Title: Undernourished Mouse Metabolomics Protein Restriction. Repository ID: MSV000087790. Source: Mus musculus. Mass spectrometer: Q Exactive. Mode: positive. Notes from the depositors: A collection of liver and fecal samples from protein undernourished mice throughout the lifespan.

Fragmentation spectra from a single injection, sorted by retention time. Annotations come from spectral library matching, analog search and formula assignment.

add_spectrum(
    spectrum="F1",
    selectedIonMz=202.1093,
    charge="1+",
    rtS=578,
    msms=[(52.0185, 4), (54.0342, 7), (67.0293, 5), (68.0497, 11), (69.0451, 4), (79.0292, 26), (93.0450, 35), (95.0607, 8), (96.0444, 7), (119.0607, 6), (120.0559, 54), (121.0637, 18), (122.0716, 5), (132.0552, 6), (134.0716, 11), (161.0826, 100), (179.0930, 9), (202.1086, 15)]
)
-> Composition C10H12N5+; not identified further.

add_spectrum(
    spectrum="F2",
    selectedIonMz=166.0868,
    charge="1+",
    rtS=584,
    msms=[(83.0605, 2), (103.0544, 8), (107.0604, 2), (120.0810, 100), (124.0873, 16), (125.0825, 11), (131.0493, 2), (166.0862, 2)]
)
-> Level 2: Phenylalanine | C9H11NO2 | [M+H]+ | NC(Cc1ccccc1)C(=O)O. (Organic acids and derivatives > Carboxylic acids and derivatives)

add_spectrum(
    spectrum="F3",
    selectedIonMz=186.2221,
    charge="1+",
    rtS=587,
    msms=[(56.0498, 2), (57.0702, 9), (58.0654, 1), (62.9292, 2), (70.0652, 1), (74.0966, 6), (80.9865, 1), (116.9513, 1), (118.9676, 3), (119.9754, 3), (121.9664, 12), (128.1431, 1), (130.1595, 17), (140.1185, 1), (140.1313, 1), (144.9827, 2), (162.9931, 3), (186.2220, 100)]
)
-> Composition C12H28N+; not identified further. Likely class: Organonitrogen compounds.

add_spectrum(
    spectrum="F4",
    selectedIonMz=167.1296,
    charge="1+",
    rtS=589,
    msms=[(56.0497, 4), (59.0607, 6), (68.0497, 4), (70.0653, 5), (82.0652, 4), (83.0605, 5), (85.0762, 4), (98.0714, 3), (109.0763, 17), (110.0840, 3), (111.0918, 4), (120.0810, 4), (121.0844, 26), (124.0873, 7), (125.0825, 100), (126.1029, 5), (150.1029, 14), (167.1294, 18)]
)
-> Composition C8H15N4+; not identified further.

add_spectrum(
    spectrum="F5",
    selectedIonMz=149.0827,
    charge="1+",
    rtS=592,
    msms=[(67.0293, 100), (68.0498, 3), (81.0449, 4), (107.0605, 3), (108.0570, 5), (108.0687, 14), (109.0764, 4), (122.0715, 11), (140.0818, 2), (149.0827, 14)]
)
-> Peaks explained: 122.0715 C6H8N3+, 67.0293 C3H3N2+. Composition C7H9N4+; not identified further.
Ranked candidates for C7H8N4 [M+H]+: 0.44 (2,6-dimethylpyrimidin-4-yl)cyanamide, Cc1cc(NC#N)nc(C)n1; 0.12 (4,6-Dimethylpyrimidin-2-yl)cyanamide, Cc1cc(C)nc(NC#N)n1; 0.09 5,7-dimethyl-[1,2,4]triazolo[1,5-a]pyrimidine, Cc1cc(C)n2ncnc2n1; 0.35 something else

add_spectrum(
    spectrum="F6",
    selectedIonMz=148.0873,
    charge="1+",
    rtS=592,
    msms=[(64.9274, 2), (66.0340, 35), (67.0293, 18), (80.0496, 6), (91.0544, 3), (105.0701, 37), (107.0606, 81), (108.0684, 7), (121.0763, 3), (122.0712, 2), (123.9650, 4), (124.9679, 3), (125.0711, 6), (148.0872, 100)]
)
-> Composition C8H10N3+; not identified further.

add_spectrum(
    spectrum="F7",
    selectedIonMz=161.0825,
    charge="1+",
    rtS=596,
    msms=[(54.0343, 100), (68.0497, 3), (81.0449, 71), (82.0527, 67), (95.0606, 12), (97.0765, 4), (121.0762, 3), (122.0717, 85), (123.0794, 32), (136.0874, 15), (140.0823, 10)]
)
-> Composition C8H9N4+; not identified further.

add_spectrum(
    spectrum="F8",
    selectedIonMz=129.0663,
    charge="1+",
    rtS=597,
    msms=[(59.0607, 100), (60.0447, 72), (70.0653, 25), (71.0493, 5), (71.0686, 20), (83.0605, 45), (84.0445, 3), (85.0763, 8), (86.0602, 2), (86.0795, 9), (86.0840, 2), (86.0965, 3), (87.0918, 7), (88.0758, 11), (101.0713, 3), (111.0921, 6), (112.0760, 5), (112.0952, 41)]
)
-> Composition C5H9N2O2+; not identified further.
